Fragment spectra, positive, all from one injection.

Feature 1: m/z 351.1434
(69.0342, 19) (C4H5O+)
(70.0659, 15)
(71.0500, 7) (C4H7O+)
(79.0546, 7) (C6H7+)
(81.0341, 10) (C5H5O+)
(81.0705, 8) (C6H9+)
(84.0813, 12)
(91.0545, 16) (C7H7+)
(93.0703, 9) (C7H9+)
(97.0289, 8) (C5H5O2+)
(99.0445, 15) (C5H7O2+)
(105.0702, 100) (C8H9+)
(119.0859, 8) (C9H11+)
(127.0392, 10) (C6H7O3+)
(133.0646, 8) (C9H9O+)
(133.1012, 59) (C10H13+)
(143.0857, 8) (C11H11+)
(161.0961, 58) (C11H13O+)
(163.1115, 16) (C11H15O+)
(179.1067, 16) (C11H15O2+)
(189.0909, 16) (C12H13O2+)
(351.1442, 15) (precursor)
Identity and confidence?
Formula only (level 4): C18H22O7, [M+H]+. Energy setting: 27.5.

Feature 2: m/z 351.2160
(55.0186, 8) (C3H3O+)
(55.0550, 6) (C4H7+)
(67.0549, 7) (C5H7+)
(69.0706, 5) (C5H9+)
(79.0548, 9) (C6H7+)
(81.0704, 35) (C6H9+)
(93.0703, 7) (C7H9+)
(95.0859, 7) (C7H11+)
(105.0701, 5) (C8H9+)
(107.0857, 5) (C8H11+)
(109.0650, 13) (C7H9O+)
(111.0442, 14) (C6H7O2+)
(119.0855, 6) (C9H11+)
(133.1011, 5) (C10H13+)
(137.0595, 100) (C8H9O2+)
(147.1166, 6) (C11H15+)
(203.1792, 6) (C15H23+)
(231.1741, 10) (C16H23O+)
(249.1846, 9) (C16H25O2+)
(277.1794, 31) (C17H25O3+)
(295.1899, 7) (C17H27O4+)
(351.2158, 6) (precursor)
What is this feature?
Composition C20H31O5+; not identified further. (p = 0.99). Energy setting: 27.5.

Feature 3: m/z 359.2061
(55.0551, 7) (C4H7+)
(67.0550, 11) (C5H7+)
(69.0343, 5) (C4H5O+)
(69.0706, 6) (C5H9+)
(79.0548, 6) (C6H7+)
(81.0340, 5) (C5H5O+)
(81.0705, 26) (C6H9+)
(91.0546, 8) (C7H7+)
(93.0703, 7) (C7H9+)
(95.0860, 29) (C7H11+)
(97.0288, 100) (C5H5O2+)
(97.0650, 6) (C6H9O+)
(105.0702, 9) (C8H9+)
(109.0286, 10) (C6H5O2+)
(119.0856, 13) (C9H11+)
(127.0390, 42) (C6H7O3+)
(133.1012, 9) (C10H13+)
(135.1166, 6) (C10H15+)
(137.1325, 6) (C10H17+)
(161.1325, 28) (C12H17+)
(179.1429, 18) (C12H19O+)
(197.1534, 7) (C12H21O2+)
Which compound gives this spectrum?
Composition C18H31O7+; not identified further. (p = 1.00). Energy setting: 27.5.

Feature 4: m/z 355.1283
(70.0659, 15) (C4H8N+)
(72.0815, 4) (C4H10N+)
(84.0813, 7) (C5H10N+)
(86.0970, 4) (C5H12N+)
(103.0545, 12) (C8H7+)
(130.0652, 6) (C9H8N+)
(131.0491, 58) (C9H7O+)
(156.0807, 13) (C11H10N+)
(186.0912, 47) (C12H12NO+)
(232.0966, 100) (C13H14NO3+)
(233.0997, 5)
What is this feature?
Composition C19H19N2O5+; not identified further. (p = 0.97). Energy setting: 27.5.
Candidates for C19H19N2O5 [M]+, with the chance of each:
21% O=C(C=Cc1ccccc1)NC(CC[n+]1cccc(C(=O)O)c1)C(=O)O (in silico)
79% something else

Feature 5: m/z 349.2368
(55.0550, 54) (C4H7+)
(56.9656, 36)
(67.0549, 87) (C5H7+)
(69.0706, 37) (C5H9+)
(79.0548, 100) (C6H7+)
(81.0705, 85) (C6H9+)
(91.0547, 82) (C7H7+)
(93.0703, 73) (C7H9+)
(95.0496, 27) (C6H7O+)
(95.0859, 50) (C7H11+)
(105.0701, 72) (C8H9+)
(107.0492, 35) (C7H7O+)
(107.0858, 55) (C8H11+)
(117.0703, 26) (C9H9+)
(119.0855, 47) (C9H11+)
(131.0854, 32) (C10H11+)
(133.1011, 47) (C10H13+)
(147.1168, 26) (C11H15+)
(149.0962, 33) (C10H13O+)
(275.2002, 76) (C18H27O2+)
(331.1566, 41)
(349.2365, 43) (precursor)
Annotation?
Composition C21H33O4+; not identified further. (p = 1.00). Energy setting: 27.5.
Candidates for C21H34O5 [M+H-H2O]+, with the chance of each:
38% CCC=CCC1C(=O)C=CC1CCCCCCCC(=O)OCC(O)CO
62% something else

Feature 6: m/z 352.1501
(70.0658, 20) (C4H8N+)
(72.0815, 8) (C4H10N+)
(84.0450, 12) (C4H6NO+)
(84.0813, 12) (C5H10N+)
(86.0970, 7) (C5H12N+)
(110.0715, 4) (C5H8N3+)
(120.0809, 100) (C8H10N+)
(129.1022, 8) (C6H13N2O+)
(136.0754, 7) (C8H10NO+)
(223.1075, 15) (C11H15N2O3+)
Which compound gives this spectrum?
C16H22N3O6+; most likely C16H21N3O6 as [M+H]+. No structure assigned. (p = 0.98). Energy setting: 27.5.
Candidates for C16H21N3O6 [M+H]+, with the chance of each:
20% NC(CCC(=O)NC(Cc1ccccc1)C(=O)NCC(=O)O)C(=O)O (in silico)
4% Glu-Phe-Gly, NC(CCC(=O)O)C(=O)NC(Cc1ccccc1)C(=O)NCC(=O)O
3% Gly-Phe-Glu, NCC(=O)NC(Cc1ccccc1)C(=O)NC(CCC(=O)O)C(=O)O
73% something else

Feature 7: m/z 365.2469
(67.0549, 29) (C5H7+)
(79.0548, 25) (C6H7+)
(81.0704, 30) (C6H9+)
(91.0546, 28) (C7H7+)
(93.0703, 44) (C7H9+)
(95.0496, 32) (C6H7O+)
(95.0860, 24) (C7H11+)
(105.0702, 53) (C8H9+)
(107.0860, 31) (C8H11+)
(119.0857, 45) (C9H11+)
(121.1013, 28) (C9H13+)
(131.0856, 39) (C10H11+)
(143.0853, 26) (C11H11+)
(145.1011, 31) (C11H13+)
(157.1012, 34) (C12H13+)
(169.1010, 22) (C13H13+)
(173.1324, 40) (C13H17+)
(183.1169, 22) (C14H15+)
(191.1427, 24) (C13H19O+)
(207.1160, 22)
(347.2368, 30) (C25H31O+)
(365.2465, 100) (precursor)
Identity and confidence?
Composition C25H33O2+; not identified further. (p = 1.00). Energy setting: 27.5.

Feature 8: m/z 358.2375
(56.0504, 15) (C3H6N+)
(70.0658, 33) (C4H8N+)
(79.0548, 11) (C6H7+)
(84.0814, 25) (C5H10N+)
(86.0605, 10) (C4H8NO+)
(86.0969, 41) (C5H12N+)
(91.0545, 26) (C7H7+)
(93.0704, 12) (C7H9+)
(95.0496, 24) (C6H7O+)
(105.0701, 20) (C8H9+)
(107.0856, 17) (C8H11+)
(110.0715, 27)
(119.0857, 65) (C9H11+)
(129.1023, 14)
(131.0855, 17) (C10H11+)
(146.0962, 16) (C10H12N+)
(148.1119, 47) (C10H14N+)
(154.0862, 16) (C8H12NO2+)
(178.0491, 10) (C9H8NO3+)
(220.1331, 100) (C13H18NO2+)
(340.2270, 70) (C22H30NO2+)
(358.2375, 81) (precursor)
Identity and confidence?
Composition C22H32NO3+; not identified further. (p = 0.96). Energy setting: 27.5.

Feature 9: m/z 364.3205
(53.0393, 4) (C4H5+)
(55.0550, 28) (C4H7+)
(60.0815, 5) (C3H10N+)
(67.0549, 67) (C5H7+)
(69.0706, 28) (C5H9+)
(79.0548, 39) (C6H7+)
(81.0704, 55) (C6H9+)
(83.0860, 9) (C6H11+)
(91.0547, 17) (C7H7+)
(93.0703, 44) (C7H9+)
(95.0859, 36) (C7H11+)
(105.0701, 9) (C8H9+)
(107.0858, 27) (C8H11+)
(109.1014, 11) (C8H13+)
(119.0857, 6) (C9H11+)
(121.1013, 13) (C9H13+)
(133.1010, 4) (C10H13+)
(135.1167, 7) (C10H15+)
(149.1324, 4) (C11H17+)
(305.2471, 88) (C20H33O2+)
(306.2505, 7)
(364.3204, 100) (precursor)
Annotation?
C23H42NO2+; most likely C23H42NO2 as [M]+. No structure assigned. (p = 0.94). Energy setting: 27.5.

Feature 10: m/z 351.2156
(67.0549, 16) (C5H7+)
(79.0548, 21) (C6H7+)
(81.0704, 45) (C6H9+)
(91.0547, 14) (C7H7+)
(93.0703, 24) (C7H9+)
(95.0859, 15) (C7H11+)
(105.0701, 15) (C8H9+)
(107.0857, 16) (C8H11+)
(109.0650, 12) (C7H9O+)
(111.0442, 15) (C6H7O2+)
(119.0856, 15) (C9H11+)
(121.1012, 14) (C9H13+)
(133.1010, 15) (C10H13+)
(135.1166, 13) (C10H15+)
(137.0595, 100) (C8H9O2+)
(147.1165, 16) (C11H15+)
(161.1322, 11) (C12H17+)
(231.1739, 10) (C16H23O+)
(241.1947, 10) (C18H25+)
(249.1845, 9) (C16H25O2+)
(259.2053, 21) (C18H27O+)
(277.1796, 32) (C17H25O3+)
Annotation?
Composition C20H31O5+; not identified further. (p = 0.99). Energy setting: 27.5.

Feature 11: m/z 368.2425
(55.0550, 20) (C4H7+)
(60.0452, 24) (C2H6NO+)
(67.0549, 19) (C5H7+)
(69.0706, 15) (C5H9+)
(79.0549, 17) (C6H7+)
(81.0704, 16) (C6H9+)
(83.0861, 11) (C6H11+)
(84.0813, 12) (C5H10N+)
(86.0970, 33) (C5H12N+)
(91.0547, 10) (C7H7+)
(93.0704, 16) (C7H9+)
(97.1015, 21) (C7H13+)
(112.0759, 31) (C6H10NO+)
(125.0961, 13) (C8H13O+)
(128.1070, 32) (C7H14NO+)
(172.0969, 13) (C8H14NO3+)
(180.1380, 16) (C11H18NO+)
(189.1119, 14) (C9H17O4+)
(290.2108, 12) (C18H28NO2+)
(308.2216, 16) (C18H30NO3+)
(350.2326, 20) (C20H32NO4+)
(368.2427, 100) (precursor)
What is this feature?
Composition C20H34NO5+; not identified further. (p = 0.98). Energy setting: 27.5.

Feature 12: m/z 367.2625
(55.0550, 23) (C4H7+)
(67.0550, 42) (C5H7+)
(69.0706, 23) (C5H9+)
(79.0548, 36) (C6H7+)
(81.0705, 51) (C6H9+)
(91.0547, 53) (C7H7+)
(93.0703, 76) (C7H9+)
(95.0495, 35) (C6H7O+)
(95.0859, 66) (C7H11+)
(105.0702, 100) (C8H9+)
(107.0858, 59) (C8H11+)
(109.1015, 42) (C8H13+)
(119.0856, 93) (C9H11+)
(121.1014, 44) (C9H13+)
(131.0855, 59) (C10H11+)
(133.1012, 54) (C10H13+)
(143.0853, 43) (C11H11+)
(145.1011, 62) (C11H13+)
(157.1010, 47) (C12H13+)
(159.1167, 34) (C12H15+)
(161.0960, 45) (C11H13O+)
(171.1169, 27) (C13H15+)
Which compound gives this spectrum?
Composition C25H35O2+; not identified further. (p = 0.99). Energy setting: 27.5.

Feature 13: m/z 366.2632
(60.0452, 65) (C2H6NO+)
(67.0550, 12) (C5H7+)
(79.0548, 11) (C6H7+)
(81.0705, 10) (C6H9+)
(88.0398, 32) (C3H6NO2+)
(91.0546, 6) (C7H7+)
(93.0704, 12) (C7H9+)
(95.0860, 8) (C7H11+)
(105.0702, 4) (C8H9+)
(106.0502, 100) (C3H8NO3+)
(107.0859, 5) (C8H11+)
(121.1013, 6) (C9H13+)
(261.2215, 6) (C18H29O+)
What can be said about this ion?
C21H36NO4+; most likely C21H35NO4 as [M+H]+. No structure assigned. (p = 0.99). Energy setting: 27.5.

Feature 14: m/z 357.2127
(56.0502, 6) (C3H6N+)
(70.0658, 100) (C4H8N+)
(72.0814, 14) (C4H10N+)
(83.0609, 22) (C4H7N2+)
(84.0449, 45) (C4H6NO+)
(84.0813, 33) (C5H10N+)
(86.0969, 43) (C5H12N+)
(101.0713, 10) (C4H9N2O+)
(110.0714, 10) (C5H8N3+)
(116.0707, 70) (C5H10NO2+)
(129.0657, 17) (C5H9N2O2+)
(129.1021, 24) (C6H13N2O+)
(137.0596, 7) (C8H9O2+)
(141.0651, 6) (C6H9N2O2+)
(152.1066, 7) (C9H14NO+)
(169.1331, 5) (C9H17N2O+)
(196.1442, 24) (C10H18N3O+)
(197.1282, 23) (C10H17N2O2+)
(214.1547, 24) (C10H20N3O2+)
(224.1394, 14) (C11H18N3O2+)
(242.1494, 12) (C11H20N3O3+)
(339.2021, 6) (C16H27N4O4+)
Which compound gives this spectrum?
C16H29N4O5+; most likely C16H28N4O5 as [M+H]+. No structure assigned. (p = 0.99). Energy setting: 27.5.
Candidates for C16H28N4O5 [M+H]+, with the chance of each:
15% Gln-Ile-Pro, CCC(C)C(NC(=O)C(N)CCC(N)=O)C(=O)N1CCCC1C(=O)O
8% Gln-Leu-Pro, CC(C)CC(NC(=O)C(N)CCC(N)=O)C(=O)N1CCCC1C(=O)O
77% something else

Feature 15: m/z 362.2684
(56.0503, 43) (C3H6N+)
(67.0549, 6) (C5H7+)
(81.0704, 6) (C6H9+)
(93.0704, 6) (C7H9+)
(95.0859, 5) (C7H11+)
(102.0553, 100) (C4H8NO2+)
(362.2686, 12) (precursor)
Annotation?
Composition C22H36NO3+; not identified further. (p = 0.99). Energy setting: 27.5.
Candidates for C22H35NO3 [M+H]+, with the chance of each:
40% CCC=CCC=CCC=CCCCCCCCC(=O)NC1(C(=O)O)CC1
4% CCCCCC=CCC=CCC=CCCCCC(=O)NC1(OC=O)CC1 (in silico)
56% something else

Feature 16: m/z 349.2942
(55.0549, 5) (C4H7+)
(57.0707, 100) (C4H9+)
(59.0500, 18) (C3H7O+)
(69.0706, 5) (C5H9+)
(71.0862, 95) (C5H11+)
(79.0546, 4) (C6H7+)
(85.1017, 88) (C6H13+)
(89.0603, 22)
(95.0861, 5) (C7H11+)
(99.1173, 7) (C7H15+)
(123.0804, 6) (C8H11O+)
(133.0860, 18)
(151.0963, 9) (C6H15O4+)
(179.1067, 5)
(179.1429, 8) (C12H19O+)
Best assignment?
C19H41O5+; most likely C19H40O5 as [M+H]+. No structure assigned. Likely class: Organooxygen compounds. (p = 1.00). Energy setting: 27.5.
Candidates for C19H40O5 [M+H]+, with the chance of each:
6% 2-[2-[2-(2-undecoxyethoxy)ethoxy]ethoxy]ethanol, CCCCCCCCCCCOCCOCCOCCOCCO
4% CCCCCCCCCCOCC(C)OCCOCCOCCO (in silico)
90% something else

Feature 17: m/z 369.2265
(55.0186, 6) (C3H3O+)
(67.0549, 6) (C5H7+)
(69.0706, 5) (C5H9+)
(79.0548, 6) (C6H7+)
(81.0704, 30) (C6H9+)
(93.0703, 5) (C7H9+)
(95.0859, 6) (C7H11+)
(109.0650, 11) (C7H9O+)
(111.0443, 17) (C6H7O2+)
(119.0856, 5) (C9H11+)
(125.0597, 6) (C7H9O2+)
(133.1011, 5) (C10H13+)
(137.0596, 100) (C8H9O2+)
(147.1166, 6) (C11H15+)
(161.0960, 7) (C11H13O+)
(175.1117, 6) (C12H15O+)
(203.1792, 7) (C15H23+)
(231.1741, 10) (C16H23O+)
(249.1847, 12) (C16H25O2+)
(277.1795, 56) (C17H25O3+)
(295.1900, 13) (C17H27O4+)
(351.2160, 7) (C20H31O5+)
What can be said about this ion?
Composition C20H33O6+; not identified further. (p = 0.92). Energy setting: 27.5.

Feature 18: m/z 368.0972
(85.0289, 7) (C4H5O2+)
(132.0443, 8) (C8H6NO+)
(178.0497, 71) (C9H8NO3+)
(206.0445, 100) (C10H8NO4+)
Best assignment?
Composition C16H18NO9+; not identified further. (p = 1.00). Energy setting: 27.5.

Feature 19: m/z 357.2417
(67.0549, 33) (C5H7+)
(79.0548, 27) (C6H7+)
(81.0340, 16) (C5H5O+)
(81.0704, 36) (C6H9+)
(91.0546, 43) (C7H7+)
(93.0703, 39) (C7H9+)
(95.0860, 25) (C7H11+)
(105.0701, 38) (C8H9+)
(107.0857, 19) (C8H11+)
(117.0701, 25) (C9H9+)
(119.0856, 28) (C9H11+)
(129.0696, 18) (C10H9+)
(131.0490, 21)
(131.0854, 32) (C10H11+)
(133.1009, 20) (C10H13+)
(145.0647, 19)
(145.1010, 25) (C11H13+)
(157.1009, 15) (C12H13+)
(159.0804, 15) (C11H11O+)
(173.0961, 15) (C12H13O+)
(339.2314, 33) (C23H31O2+)
(357.2416, 100) (precursor)
Annotation?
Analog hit: Resibufogenin | CC12CCC(O)CC1CCC1C2CCC2(C)C(c3ccc(=O)oc3)CC3OC312 | [M+H]+ | delta -27.9949 | -CO. That gives C23H32O3 ([M+H]+). Treat the relationship as a lead only. Energy setting: 27.5.

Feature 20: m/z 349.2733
(55.0550, 7) (C4H7+)
(67.0549, 5) (C5H7+)
(69.0706, 9) (C5H9+)
(79.0548, 3) (C6H7+)
(81.0704, 9) (C6H9+)
(83.0860, 4) (C6H11+)
(93.0704, 5) (C7H9+)
(95.0860, 8) (C7H11+)
(105.0701, 3) (C8H9+)
(107.0858, 5) (C8H11+)
(109.0650, 11) (C7H9O+)
(109.1015, 3) (C8H13+)
(119.0858, 4) (C9H11+)
(121.1011, 4) (C9H13+)
(123.0805, 62) (C8H11O+)
(133.1012, 3) (C10H13+)
(135.0803, 6) (C9H11O+)
(137.0957, 4) (C9H13O+)
(179.1427, 11) (C12H19O+)
(293.2104, 17) (C18H29O3+)
(331.2628, 4) (C22H35O2+)
(349.2732, 100) (precursor)
Identity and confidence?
C22H37O3+; most likely C22H36O3 as [M+H]+. No structure assigned. (p = 0.78). Energy setting: 27.5.
Candidates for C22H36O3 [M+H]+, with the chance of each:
41% CCCC=Cc1oc(CCCCCCCCCCC(=O)O)c(C)c1C
59% something else

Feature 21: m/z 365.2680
(55.0550, 4) (C4H7+)
(57.0706, 8) (C4H9+)
(67.0549, 9) (C5H7+)
(69.0706, 4) (C5H9+)
(81.0704, 8) (C6H9+)
(85.0653, 5) (C5H9O+)
(91.0546, 4) (C7H7+)
(93.0702, 5) (C7H9+)
(95.0494, 5) (C6H7O+)
(95.0859, 8) (C7H11+)
(105.0702, 5) (C8H9+)
(107.0856, 5) (C8H11+)
(109.0650, 4) (C7H9O+)
(119.0857, 6) (C9H11+)
(123.0806, 4) (C8H11O+)
(151.0752, 5) (C9H11O2+)
(152.0830, 7) (C9H12O2+•)
(165.0908, 11) (C10H13O2+)
(263.2008, 4) (C17H27O2+)
(307.2630, 5) (C20H35O2+)
(347.2595, 20) (C22H35O3+)
(365.2692, 100) (precursor)
What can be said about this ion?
Composition C22H37O4+; not identified further. (p = 1.00). Energy setting: 27.5.

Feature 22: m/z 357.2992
(55.0550, 100) (C4H7+)
(57.0707, 44) (C4H9+)
(67.0549, 67) (C5H7+)
(69.0706, 84) (C5H9+)
(71.0862, 21) (C5H11+)
(79.0548, 43) (C6H7+)
(81.0704, 83) (C6H9+)
(83.0860, 73) (C6H11+)
(85.1018, 16) (C6H13+)
(93.0703, 67) (C7H9+)
(95.0858, 70) (C7H11+)
(97.0649, 26) (C6H9O+)
(97.1018, 43) (C7H13+)
(107.0858, 43) (C8H11+)
(109.1013, 36) (C8H13+)
(121.1012, 92) (C9H13+)
(123.1168, 15) (C9H15+)
(135.1167, 58) (C10H15+)
(149.1323, 29) (C11H17+)
(247.2421, 66) (C18H31+)
(265.2522, 51) (C18H33O+)
(339.2888, 46) (C21H39O3+)
Identity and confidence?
MG 18:1, C21H40O4, [M+H]+ (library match). Energy setting: 27.5.

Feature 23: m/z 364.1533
(55.0552, 10) (C4H7+)
(56.0503, 24) (C3H6N+)
(61.0114, 13) (C2H5S+)
(70.0658, 78) (C4H8N+)
(72.0815, 79) (C4H10N+)
(82.0656, 10) (C5H8N+)
(84.0451, 15) (C4H6NO+)
(84.0813, 38) (C5H10N+)
(86.0970, 50) (C5H12N+)
(88.0398, 14) (C3H6NO2+)
(102.0555, 11) (C4H8NO2+)
(104.0532, 28) (C4H10NS+)
(110.0716, 19) (C5H8N3+)
(120.0808, 16) (C8H10N+)
(127.0868, 18) (C6H11N2O+)
(129.1021, 27) (C6H13N2O+)
(142.0860, 25) (C7H12NO2+)
(150.0580, 21) (C5H12NO2S+)
(172.1153, 22) (C9H18NS+)
(187.1075, 100) (C8H15N2O3+)
(215.1024, 18) (C9H15N2O4+)
(217.1365, 42) (C10H21N2OS+)
Annotation?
C14H26N3O6S+; most likely C14H25N3O6S as [M+H]+. No structure assigned. (p = 0.92). Energy setting: 27.5.

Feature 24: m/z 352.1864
(60.0452, 6) (C2H6NO+)
(70.0658, 21) (C4H8N+)
(72.0814, 13) (C4H10N+)
(84.0813, 9) (C5H10N+)
(86.0969, 22) (C5H12N+)
(87.0558, 4) (C3H7N2O+)
(91.0546, 12) (C7H7+)
(119.0493, 11) (C8H7O+)
(120.0809, 21) (C8H10N+)
(129.1025, 5) (C6H13N2O+)
(132.1018, 8) (C6H14NO2+)
(136.0756, 100) (C8H10NO+)
(193.0970, 50) (C10H13N2O2+)
(207.1127, 15) (C11H15N2O2+)
(221.0922, 9) (C11H13N2O3+)
What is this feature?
C17H26N3O5+; most likely C17H25N3O5 as [M+H]+. No structure assigned. (p = 0.98). Energy setting: 27.5.

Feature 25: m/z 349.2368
(55.0550, 24) (C4H7+)
(57.0343, 51) (C3H5O+)
(67.0549, 49) (C5H7+)
(79.0548, 67) (C6H7+)
(81.0704, 53) (C6H9+)
(91.0547, 77) (C7H7+)
(93.0703, 67) (C7H9+)
(95.0859, 44) (C7H11+)
(105.0702, 87) (C8H9+)
(107.0858, 45) (C8H11+)
(117.0701, 38) (C9H9+)
(119.0856, 75) (C9H11+)
(131.0855, 43) (C10H11+)
(133.1011, 38) (C10H13+)
(145.1011, 54) (C11H13+)
(147.1167, 34) (C11H15+)
(159.1167, 53) (C12H15+)
(185.1320, 32) (C14H17+)
(219.1742, 29) (C15H23O+)
(257.1896, 53) (C18H25O+)
(275.2001, 59) (C18H27O2+)
(349.2368, 100) (precursor)
What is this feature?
Composition C21H33O4+; not identified further. (p = 1.00). Energy setting: 27.5.

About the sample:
Study organism: Polygonatum cyrtonema
MS platform: Q Exactive
Title: Reference metabolome of Polygonatum cyrtonema, several tissues, redundant spectra removed
